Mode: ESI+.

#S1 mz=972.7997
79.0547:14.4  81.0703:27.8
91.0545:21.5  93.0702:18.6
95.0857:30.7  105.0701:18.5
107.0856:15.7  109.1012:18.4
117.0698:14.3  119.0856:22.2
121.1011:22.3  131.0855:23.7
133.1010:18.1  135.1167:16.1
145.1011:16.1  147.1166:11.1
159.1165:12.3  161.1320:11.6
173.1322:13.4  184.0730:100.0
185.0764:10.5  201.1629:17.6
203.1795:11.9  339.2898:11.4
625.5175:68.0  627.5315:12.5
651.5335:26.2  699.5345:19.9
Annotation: Level 3: TG 60:10 | C63H102O6 | [M+NH4]+. RT = 1003 s CE 25.
Peaks: 79.0547 = C6H7+; 81.0703 = C6H9+; 91.0545 = C7H7+; 93.0702 = C7H9+; 95.0857 = C7H11+; 105.0701 = C8H9+; 107.0856 = C8H11+; 109.1012 = C8H13+; 117.0698 = C9H9+; 119.0856 = C9H11+; 121.1011 = C9H13+; 131.0855 = C10H11+; 133.1010 = C10H13+; 135.1167 = C10H15+; 145.1011 = C11H13+; 147.1166 = C11H15+; 159.1165 = C12H15+; 161.1320 = C12H17+; 173.1322 = C13H17+; 203.1795 = C15H23+; 339.2898 = C21H39O3+; 651.5335 = C43H71O4+; 699.5345 = C47H71O4+

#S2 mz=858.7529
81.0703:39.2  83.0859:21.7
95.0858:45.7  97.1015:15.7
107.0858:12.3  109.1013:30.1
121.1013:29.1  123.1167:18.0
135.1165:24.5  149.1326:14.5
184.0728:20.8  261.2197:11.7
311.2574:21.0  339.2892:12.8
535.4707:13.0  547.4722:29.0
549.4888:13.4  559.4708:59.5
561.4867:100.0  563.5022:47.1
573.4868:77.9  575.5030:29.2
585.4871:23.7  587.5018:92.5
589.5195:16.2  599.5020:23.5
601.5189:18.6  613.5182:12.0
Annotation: [M+NH4]+ of TG 51:4, C54H96O6 (rule-based lipid annotation). Sum composition; the individual chains are not resolved. RT = 1010 s CE 25.
Peaks: 81.0703 = C6H9+; 83.0859 = C6H11+; 95.0858 = C7H11+; 97.1015 = C7H13+; 107.0858 = C8H11+; 109.1013 = C8H13+; 121.1013 = C9H13+; 123.1167 = C9H15+; 135.1165 = C10H15+; 149.1326 = C11H17+; 311.2574 = C19H35O3+; 339.2892 = C21H39O3+; 547.4722 = C35H63O4+; 549.4888 = C35H65O4+; 559.4708 = C36H63O4+; 561.4867 = C36H65O4+; 563.5022 = C36H67O4+; 573.4868 = C37H65O4+; 575.5030 = C37H67O4+; 585.4871 = C38H65O4+; 589.5195 = C38H69O4+; 601.5189 = C39H69O4+; 613.5182 = C40H69O4+

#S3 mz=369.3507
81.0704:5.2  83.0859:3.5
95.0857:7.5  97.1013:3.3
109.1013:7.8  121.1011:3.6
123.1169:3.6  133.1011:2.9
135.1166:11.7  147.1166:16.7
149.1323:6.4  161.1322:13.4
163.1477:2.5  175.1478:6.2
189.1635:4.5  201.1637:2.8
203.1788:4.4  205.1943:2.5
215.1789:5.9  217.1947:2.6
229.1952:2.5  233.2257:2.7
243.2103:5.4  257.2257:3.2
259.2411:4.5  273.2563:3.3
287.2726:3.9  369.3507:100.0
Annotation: The ion is C27H45+. RT = 1002 s CE 25.
Peaks: 81.0704 = C6H9+; 83.0859 = C6H11+; 95.0857 = C7H11+; 97.1013 = C7H13+; 109.1013 = C8H13+; 121.1011 = C9H13+; 123.1169 = C9H15+; 133.1011 = C10H13+; 135.1166 = C10H15+; 147.1166 = C11H15+; 149.1323 = C11H17+; 161.1322 = C12H17+; 163.1477 = C12H19+; 175.1478 = C13H19+ (C14H26 lost); 189.1635 = C14H21+ (C13H24 lost); 201.1637 = C15H21+ (C12H24 lost); 203.1788 = C15H23+ (C12H22 lost); 205.1943 = C15H25+ (C12H20 lost); 215.1789 = C16H23+ (C11H22 lost); 217.1947 = C16H25+ (C11H20 lost); 229.1952 = C17H25+ (C10H20 lost); 233.2257 = C17H29+ (C10H16 lost); 243.2103 = C18H27+ (C9H18 lost); 257.2257 = C19H29+ (C8H16 lost); 369.3507 = C27H45+ precursor

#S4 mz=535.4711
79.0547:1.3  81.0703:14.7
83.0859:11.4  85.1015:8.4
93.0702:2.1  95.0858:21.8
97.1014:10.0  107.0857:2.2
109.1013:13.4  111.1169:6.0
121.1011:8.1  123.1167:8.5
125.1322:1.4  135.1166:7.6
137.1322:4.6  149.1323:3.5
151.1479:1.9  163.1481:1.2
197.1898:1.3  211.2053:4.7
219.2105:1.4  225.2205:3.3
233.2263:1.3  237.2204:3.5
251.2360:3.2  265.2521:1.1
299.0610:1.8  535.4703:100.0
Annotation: The ion is C34H63O4+. RT = 999 s CE 25.
Peaks: 79.0547 = C6H7+; 81.0703 = C6H9+; 83.0859 = C6H11+; 85.1015 = C6H13+; 93.0702 = C7H9+; 95.0858 = C7H11+; 97.1014 = C7H13+; 107.0857 = C8H11+; 109.1013 = C8H13+; 111.1169 = C8H15+; 121.1011 = C9H13+; 123.1167 = C9H15+; 125.1322 = C9H17+; 135.1166 = C10H15+; 137.1322 = C10H17+; 149.1323 = C11H17+; 151.1479 = C11H19+; 163.1481 = C12H19+; 197.1898 = C13H25O+; 211.2053 = C14H27O+; 219.2105 = C16H27+; 233.2263 = C17H29+; 265.2521 = C18H33O+; 535.4703 = C34H63O4+ precursor

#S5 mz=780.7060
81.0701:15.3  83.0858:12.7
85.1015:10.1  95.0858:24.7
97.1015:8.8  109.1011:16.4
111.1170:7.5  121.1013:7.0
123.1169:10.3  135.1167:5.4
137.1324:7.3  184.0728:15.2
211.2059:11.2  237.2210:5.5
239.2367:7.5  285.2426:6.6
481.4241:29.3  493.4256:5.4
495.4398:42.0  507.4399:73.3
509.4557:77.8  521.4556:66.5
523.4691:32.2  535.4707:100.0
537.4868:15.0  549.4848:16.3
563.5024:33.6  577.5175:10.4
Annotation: triacylglycerol; TG 45:1; C48H90O6; [M+NH4]+. Sum composition; the individual chains are not resolved. RT = 1004 s CE 25.
Peaks: 81.0701 = C6H9+; 83.0858 = C6H11+; 85.1015 = C6H13+; 95.0858 = C7H11+; 97.1015 = C7H13+; 109.1011 = C8H13+; 111.1170 = C8H15+; 121.1013 = C9H13+; 123.1169 = C9H15+; 135.1167 = C10H15+; 137.1324 = C10H17+; 211.2059 = C14H27O+; 237.2210 = C16H29O+; 239.2367 = C16H31O+; 285.2426 = C17H33O3+; 481.4241 = C30H57O4+; 493.4256 = C31H57O4+; 495.4398 = C31H59O4+; 507.4399 = C32H59O4+; 509.4557 = C32H61O4+; 521.4556 = C33H61O4+; 537.4868 = C34H65O4+; 563.5024 = C36H67O4+

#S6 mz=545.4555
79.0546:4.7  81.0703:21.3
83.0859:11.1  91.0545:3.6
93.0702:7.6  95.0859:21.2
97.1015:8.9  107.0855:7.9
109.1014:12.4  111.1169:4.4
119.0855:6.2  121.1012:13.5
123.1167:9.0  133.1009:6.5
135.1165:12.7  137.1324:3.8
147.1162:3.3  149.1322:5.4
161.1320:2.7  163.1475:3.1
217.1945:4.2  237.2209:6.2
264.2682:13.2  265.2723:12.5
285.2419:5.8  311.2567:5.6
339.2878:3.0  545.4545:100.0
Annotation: The ion is C35H61O4+. RT = 1005 s CE 25.
Peaks: 79.0546 = C6H7+; 81.0703 = C6H9+; 83.0859 = C6H11+; 91.0545 = C7H7+; 93.0702 = C7H9+; 95.0859 = C7H11+; 97.1015 = C7H13+; 107.0855 = C8H11+; 109.1014 = C8H13+; 111.1169 = C8H15+; 119.0855 = C9H11+; 121.1012 = C9H13+; 123.1167 = C9H15+; 133.1009 = C10H13+; 135.1165 = C10H15+; 137.1324 = C10H17+; 147.1162 = C11H15+; 149.1322 = C11H17+; 161.1320 = C12H17+; 163.1475 = C12H19+; 217.1945 = C16H25+; 237.2209 = C16H29O+; 285.2419 = C17H33O3+; 545.4545 = C35H61O4+ precursor

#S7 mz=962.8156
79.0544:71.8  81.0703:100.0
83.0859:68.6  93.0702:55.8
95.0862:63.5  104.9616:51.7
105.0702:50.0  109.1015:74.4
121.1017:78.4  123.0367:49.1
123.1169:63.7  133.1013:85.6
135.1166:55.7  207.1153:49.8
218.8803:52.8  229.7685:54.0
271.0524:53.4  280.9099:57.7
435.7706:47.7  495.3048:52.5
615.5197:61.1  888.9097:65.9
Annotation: C62H108NO6+; most likely C62H104O6 as [M+NH4]+. No structure assigned. RT = 1012 s CE 25.
Peaks: 79.0544 = C6H7+; 81.0703 = C6H9+; 83.0859 = C6H11+; 93.0702 = C7H9+; 95.0862 = C7H11+; 105.0702 = C8H9+; 109.1015 = C8H13+; 121.1017 = C9H13+; 123.1169 = C9H15+; 133.1013 = C10H13+; 135.1166 = C10H15+

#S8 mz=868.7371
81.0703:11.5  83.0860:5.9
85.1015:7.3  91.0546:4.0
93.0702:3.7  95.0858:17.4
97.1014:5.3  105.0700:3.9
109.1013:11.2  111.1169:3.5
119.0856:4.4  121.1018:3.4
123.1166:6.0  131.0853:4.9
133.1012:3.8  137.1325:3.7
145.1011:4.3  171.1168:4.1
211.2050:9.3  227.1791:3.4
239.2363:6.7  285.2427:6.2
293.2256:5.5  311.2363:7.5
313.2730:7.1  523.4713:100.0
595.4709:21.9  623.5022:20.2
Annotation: C55H98NO6+; most likely C55H94O6 as [M+NH4]+. No structure assigned. Class: Glycerolipids. RT = 999 s CE 25.
Peaks: 81.0703 = C6H9+; 83.0860 = C6H11+; 85.1015 = C6H13+; 95.0858 = C7H11+; 97.1014 = C7H13+; 109.1013 = C8H13+; 119.0856 = C9H11+; 123.1166 = C9H15+; 131.0853 = C10H11+; 145.1011 = C11H13+; 171.1168 = C13H15+; 211.2050 = C14H27O+; 239.2363 = C16H31O+; 285.2427 = C17H33O3+; 311.2363 = C22H31O+; 313.2730 = C19H37O3+; 523.4713 = C33H63O4+; 595.4709 = C39H63O4+; 623.5022 = C41H67O4+

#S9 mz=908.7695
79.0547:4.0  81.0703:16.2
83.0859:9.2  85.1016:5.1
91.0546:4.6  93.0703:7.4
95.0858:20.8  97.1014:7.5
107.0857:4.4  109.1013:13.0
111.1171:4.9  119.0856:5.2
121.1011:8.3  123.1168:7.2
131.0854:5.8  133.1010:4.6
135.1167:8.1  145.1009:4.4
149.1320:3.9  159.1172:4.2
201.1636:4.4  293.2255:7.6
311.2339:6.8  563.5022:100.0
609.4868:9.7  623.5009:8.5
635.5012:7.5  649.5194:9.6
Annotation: C58H102NO6+; most likely C58H98O6 as [M+NH4]+. No structure assigned. Class: Glycerolipids. RT = 1009 s CE 25.
Peaks: 79.0547 = C6H7+; 81.0703 = C6H9+; 83.0859 = C6H11+; 85.1016 = C6H13+; 91.0546 = C7H7+; 93.0703 = C7H9+; 95.0858 = C7H11+; 97.1014 = C7H13+; 107.0857 = C8H11+; 109.1013 = C8H13+; 111.1171 = C8H15+; 119.0856 = C9H11+; 121.1011 = C9H13+; 123.1168 = C9H15+; 131.0854 = C10H11+; 133.1010 = C10H13+; 135.1167 = C10H15+; 145.1009 = C11H13+; 159.1172 = C12H15+; 201.1636 = C15H21+; 563.5022 = C36H67O4+; 609.4868 = C40H65O4+; 649.5194 = C43H69O4+

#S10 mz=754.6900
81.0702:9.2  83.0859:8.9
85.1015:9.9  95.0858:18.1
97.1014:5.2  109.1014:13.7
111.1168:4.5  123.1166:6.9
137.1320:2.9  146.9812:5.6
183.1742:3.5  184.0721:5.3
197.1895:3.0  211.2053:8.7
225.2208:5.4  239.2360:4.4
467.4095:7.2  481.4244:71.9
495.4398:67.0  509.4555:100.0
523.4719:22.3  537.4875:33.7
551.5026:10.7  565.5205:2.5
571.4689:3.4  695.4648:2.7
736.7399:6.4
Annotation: Level 3: TG 43:0 | C46H88O6 | [M+NH4]+. RT = 1000 s CE 25.
Peaks: 81.0702 = C6H9+; 83.0859 = C6H11+; 85.1015 = C6H13+; 95.0858 = C7H11+; 97.1014 = C7H13+; 109.1014 = C8H13+; 111.1168 = C8H15+; 123.1166 = C9H15+; 211.2053 = C14H27O+; 225.2208 = C15H29O+; 467.4095 = C29H55O4+; 481.4244 = C30H57O4+; 495.4398 = C31H59O4+; 509.4555 = C32H61O4+; 523.4719 = C33H63O4+; 537.4875 = C34H65O4+; 551.5026 = C35H67O4+

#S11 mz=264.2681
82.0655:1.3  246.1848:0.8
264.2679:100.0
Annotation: The ion is C18H34N+. Possibly formed in the source. RT = 998 s CE 25.
Peaks: 82.0655 = C5H8N+ (C13H26 lost); 264.2679 = C18H34N+ precursor

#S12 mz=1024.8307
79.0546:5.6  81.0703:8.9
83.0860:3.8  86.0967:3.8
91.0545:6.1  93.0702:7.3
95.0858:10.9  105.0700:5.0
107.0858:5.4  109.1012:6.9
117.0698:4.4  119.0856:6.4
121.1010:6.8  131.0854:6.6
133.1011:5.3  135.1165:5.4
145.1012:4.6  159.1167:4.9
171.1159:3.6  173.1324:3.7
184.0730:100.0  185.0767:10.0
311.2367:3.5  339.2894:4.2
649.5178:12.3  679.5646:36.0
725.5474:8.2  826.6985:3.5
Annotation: Best formula C67H106O6 as [M+NH4]+; not identified further. RT = 1016 s CE 25.
Peaks: 79.0546 = C6H7+; 81.0703 = C6H9+; 91.0545 = C7H7+; 93.0702 = C7H9+; 95.0858 = C7H11+; 105.0700 = C8H9+; 107.0858 = C8H11+; 109.1012 = C8H13+; 117.0698 = C9H9+; 119.0856 = C9H11+; 121.1010 = C9H13+; 131.0854 = C10H11+; 133.1011 = C10H13+; 135.1165 = C10H15+; 145.1012 = C11H13+; 159.1167 = C12H15+; 184.0730 = C9H12O4+•; 339.2894 = C21H39O3+; 649.5178 = C43H69O4+; 679.5646 = C45H75O4+

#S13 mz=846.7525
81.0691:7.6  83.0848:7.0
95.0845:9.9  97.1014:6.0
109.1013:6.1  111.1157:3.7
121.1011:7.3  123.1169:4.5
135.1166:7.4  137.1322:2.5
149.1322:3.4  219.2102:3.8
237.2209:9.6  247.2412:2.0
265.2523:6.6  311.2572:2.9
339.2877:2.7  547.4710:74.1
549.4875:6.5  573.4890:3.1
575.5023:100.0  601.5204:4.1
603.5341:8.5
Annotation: Lipid: TG 50:3 (C53H96O6, [M+NH4]+). Only the total of carbons and double bonds is known. RT = 1015 s CE 25.
Peaks: 81.0691 = C6H9+; 83.0848 = C6H11+; 97.1014 = C7H13+; 109.1013 = C8H13+; 121.1011 = C9H13+; 123.1169 = C9H15+; 135.1166 = C10H15+; 237.2209 = C16H29O+; 265.2523 = C18H33O+; 547.4710 = C35H63O4+; 549.4875 = C35H65O4+; 575.5023 = C37H67O4+; 601.5204 = C39H69O4+; 603.5341 = C39H71O4+

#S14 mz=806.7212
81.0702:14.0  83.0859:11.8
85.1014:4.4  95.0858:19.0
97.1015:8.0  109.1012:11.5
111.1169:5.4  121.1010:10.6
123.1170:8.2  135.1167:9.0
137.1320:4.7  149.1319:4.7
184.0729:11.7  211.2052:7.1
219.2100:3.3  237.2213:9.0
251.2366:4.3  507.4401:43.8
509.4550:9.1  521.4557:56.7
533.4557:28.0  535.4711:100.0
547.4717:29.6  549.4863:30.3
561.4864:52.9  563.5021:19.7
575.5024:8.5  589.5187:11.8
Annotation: [M+NH4]+ of TG 47:2, C50H92O6 (rule-based lipid annotation). Sum composition; the individual chains are not resolved. RT = 1004 s CE 25.
Peaks: 81.0702 = C6H9+; 83.0859 = C6H11+; 85.1014 = C6H13+; 95.0858 = C7H11+; 97.1015 = C7H13+; 109.1012 = C8H13+; 111.1169 = C8H15+; 121.1010 = C9H13+; 123.1170 = C9H15+; 135.1167 = C10H15+; 137.1320 = C10H17+; 149.1319 = C11H17+; 211.2052 = C14H27O+; 237.2213 = C16H29O+; 251.2366 = C17H31O+; 507.4401 = C32H59O4+; 521.4557 = C33H61O4+; 533.4557 = C34H61O4+; 535.4711 = C34H63O4+; 547.4717 = C35H63O4+; 563.5021 = C36H67O4+; 575.5024 = C37H67O4+; 589.5187 = C38H69O4+

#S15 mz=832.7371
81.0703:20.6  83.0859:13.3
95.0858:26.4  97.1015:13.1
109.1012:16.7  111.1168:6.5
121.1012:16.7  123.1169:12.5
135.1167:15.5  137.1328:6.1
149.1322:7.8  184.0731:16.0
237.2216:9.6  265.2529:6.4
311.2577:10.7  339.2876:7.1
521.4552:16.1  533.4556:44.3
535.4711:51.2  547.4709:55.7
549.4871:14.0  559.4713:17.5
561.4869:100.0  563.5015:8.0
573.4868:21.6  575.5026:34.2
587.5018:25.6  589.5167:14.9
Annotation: Lipid: TG 49:3 (C52H94O6, [M+NH4]+). RT = 1007 s CE 25.
Peaks: 81.0703 = C6H9+; 83.0859 = C6H11+; 95.0858 = C7H11+; 97.1015 = C7H13+; 109.1012 = C8H13+; 111.1168 = C8H15+; 121.1012 = C9H13+; 123.1169 = C9H15+; 135.1167 = C10H15+; 137.1328 = C10H17+; 149.1322 = C11H17+; 237.2216 = C16H29O+; 265.2529 = C18H33O+; 311.2577 = C19H35O3+; 533.4556 = C34H61O4+; 535.4711 = C34H63O4+; 547.4709 = C35H63O4+; 549.4871 = C35H65O4+; 559.4713 = C36H63O4+; 561.4869 = C36H65O4+; 573.4868 = C37H65O4+; 575.5026 = C37H67O4+

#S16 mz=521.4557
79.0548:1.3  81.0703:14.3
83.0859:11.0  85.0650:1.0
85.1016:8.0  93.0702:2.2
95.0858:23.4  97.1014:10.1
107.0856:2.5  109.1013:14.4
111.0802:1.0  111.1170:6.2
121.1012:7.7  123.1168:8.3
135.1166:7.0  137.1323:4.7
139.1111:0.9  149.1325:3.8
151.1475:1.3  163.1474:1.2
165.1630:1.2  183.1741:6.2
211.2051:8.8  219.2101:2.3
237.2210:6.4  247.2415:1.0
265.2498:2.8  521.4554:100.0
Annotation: The ion is C33H61O4+. RT = 1011 s CE 25.
Peaks: 79.0548 = C6H7+; 81.0703 = C6H9+; 83.0859 = C6H11+; 85.0650 = C5H9O+; 85.1016 = C6H13+; 93.0702 = C7H9+; 95.0858 = C7H11+; 97.1014 = C7H13+; 107.0856 = C8H11+; 109.1013 = C8H13+; 111.0802 = C7H11O+; 111.1170 = C8H15+; 121.1012 = C9H13+; 123.1168 = C9H15+; 135.1166 = C10H15+; 137.1323 = C10H17+; 149.1325 = C11H17+; 151.1475 = C11H19+; 163.1474 = C12H19+; 165.1630 = C12H21+; 183.1741 = C12H23O+; 211.2051 = C14H27O+; 219.2101 = C16H27+; 237.2210 = C16H29O+; 247.2415 = C18H31+; 521.4554 = C33H61O4+ precursor

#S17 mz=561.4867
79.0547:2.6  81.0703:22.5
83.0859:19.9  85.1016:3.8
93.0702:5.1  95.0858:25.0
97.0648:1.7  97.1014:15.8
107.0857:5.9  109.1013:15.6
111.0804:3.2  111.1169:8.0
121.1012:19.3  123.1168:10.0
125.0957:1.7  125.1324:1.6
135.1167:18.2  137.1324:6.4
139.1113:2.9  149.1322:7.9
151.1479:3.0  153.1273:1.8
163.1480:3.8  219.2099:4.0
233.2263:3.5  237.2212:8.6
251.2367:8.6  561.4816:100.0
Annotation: [2M+H]+ of C18H32O2. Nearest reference: FA 18:2; the fit is partial. Double-bond position and branching are not determined. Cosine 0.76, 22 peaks. Co-elutes with S14, which gives this ion as a fragment: possibly formed in the source. RT = 1004 s CE 25.
Peaks: 79.0547 = C6H7+; 81.0703 = C6H9+; 83.0859 = C6H11+; 85.1016 = C6H13+; 93.0702 = C7H9+; 95.0858 = C7H11+; 97.0648 = C6H9O+; 97.1014 = C7H13+; 107.0857 = C8H11+; 109.1013 = C8H13+; 111.0804 = C7H11O+; 111.1169 = C8H15+; 121.1012 = C9H13+; 123.1168 = C9H15+; 125.0957 = C8H13O+; 135.1167 = C10H15+; 137.1324 = C10H17+; 139.1113 = C9H15O+; 149.1322 = C11H17+; 151.1479 = C11H19+; 163.1480 = C12H19+; 561.4816 = C36H65O4+ precursor

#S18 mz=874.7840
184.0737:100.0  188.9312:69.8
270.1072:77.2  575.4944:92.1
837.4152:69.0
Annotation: Unassigned. RT = 1012 s CE 25.

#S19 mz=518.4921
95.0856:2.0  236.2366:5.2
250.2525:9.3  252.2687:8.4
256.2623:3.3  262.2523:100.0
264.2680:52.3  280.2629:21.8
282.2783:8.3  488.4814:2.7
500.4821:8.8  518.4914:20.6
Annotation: [M+H-H2O]+ of Cer 34:2;O2, C34H65NO3 (rule-based lipid annotation). RT = 1000 s CE 25.
Peaks: 236.2366 = C16H30N+; 250.2525 = C17H32N+; 252.2687 = C17H34N+; 262.2523 = C18H32N+; 264.2680 = C18H34N+; 280.2629 = C18H34NO+; 500.4821 = C34H62NO+ (H2O lost); 518.4914 = C34H64NO2+ precursor

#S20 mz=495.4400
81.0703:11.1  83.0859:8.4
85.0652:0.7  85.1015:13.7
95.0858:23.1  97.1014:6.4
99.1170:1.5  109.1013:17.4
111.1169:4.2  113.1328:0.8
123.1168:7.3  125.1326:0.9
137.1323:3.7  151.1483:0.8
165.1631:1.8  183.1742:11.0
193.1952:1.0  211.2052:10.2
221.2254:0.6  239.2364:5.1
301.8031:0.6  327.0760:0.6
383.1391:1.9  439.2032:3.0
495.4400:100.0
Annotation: Best ion formula, uncertain: C31H59O4+. RT = 1017 s CE 25.
Peaks: 81.0703 = C6H9+; 83.0859 = C6H11+; 85.1015 = C6H13+; 95.0858 = C7H11+; 97.1014 = C7H13+; 99.1170 = C7H15+; 109.1013 = C8H13+; 111.1169 = C8H15+; 123.1168 = C9H15+; 137.1323 = C10H17+; 165.1631 = C12H21+; 183.1742 = C12H23O+; 193.1952 = C14H25+; 211.2052 = C14H27O+; 239.2364 = C16H31O+; 495.4400 = C31H59O4+ precursor

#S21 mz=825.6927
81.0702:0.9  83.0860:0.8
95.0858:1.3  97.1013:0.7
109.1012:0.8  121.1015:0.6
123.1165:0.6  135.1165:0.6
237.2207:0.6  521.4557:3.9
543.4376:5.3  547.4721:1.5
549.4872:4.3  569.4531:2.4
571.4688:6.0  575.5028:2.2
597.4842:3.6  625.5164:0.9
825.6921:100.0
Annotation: C51H94NaO6+; most likely C51H94O6 as [M+Na]+. No structure assigned. RT = 1014 s CE 25.
Peaks: 81.0702 = C6H9+; 83.0860 = C6H11+; 95.0858 = C7H11+; 97.1013 = C7H13+; 109.1012 = C8H13+; 121.1015 = C9H13+; 123.1165 = C9H15+; 135.1165 = C10H15+; 237.2207 = C16H29O+; 543.4376 = C33H60NaO4+; 547.4721 = C35H63O4+; 569.4531 = C35H62NaO4+; 571.4688 = C35H64NaO4+; 597.4842 = C37H66NaO4+; 625.5164 = C39H70NaO4+; 825.6921 = C51H94NaO6+ precursor

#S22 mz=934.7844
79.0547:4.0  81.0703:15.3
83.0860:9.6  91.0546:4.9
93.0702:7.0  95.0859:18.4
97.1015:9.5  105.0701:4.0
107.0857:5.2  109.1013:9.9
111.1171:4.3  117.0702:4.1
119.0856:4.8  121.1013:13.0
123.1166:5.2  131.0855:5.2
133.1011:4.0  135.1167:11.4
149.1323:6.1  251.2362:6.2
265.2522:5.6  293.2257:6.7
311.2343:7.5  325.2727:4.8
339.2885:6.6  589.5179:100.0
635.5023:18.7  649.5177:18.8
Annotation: Level 3: TG 57:8 | C60H100O6 | [M+NH4]+. Sum composition; the individual chains are not resolved. RT = 1010 s CE 25.
Peaks: 79.0547 = C6H7+; 81.0703 = C6H9+; 83.0860 = C6H11+; 91.0546 = C7H7+; 93.0702 = C7H9+; 95.0859 = C7H11+; 97.1015 = C7H13+; 107.0857 = C8H11+; 109.1013 = C8H13+; 111.1171 = C8H15+; 117.0702 = C9H9+; 119.0856 = C9H11+; 121.1013 = C9H13+; 123.1166 = C9H15+; 131.0855 = C10H11+; 133.1011 = C10H13+; 135.1167 = C10H15+; 149.1323 = C11H17+; 251.2362 = C17H31O+; 265.2522 = C18H33O+; 293.2257 = C22H29+; 589.5179 = C38H69O4+; 635.5023 = C42H67O4+; 649.5177 = C43H69O4+

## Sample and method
Organism or sample type: Homo sapiens
Acquired on: ABI Sciex 6600 TripleTOF
Strain: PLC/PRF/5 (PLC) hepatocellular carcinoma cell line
Genotype: wild type
Material: Cultured cells
This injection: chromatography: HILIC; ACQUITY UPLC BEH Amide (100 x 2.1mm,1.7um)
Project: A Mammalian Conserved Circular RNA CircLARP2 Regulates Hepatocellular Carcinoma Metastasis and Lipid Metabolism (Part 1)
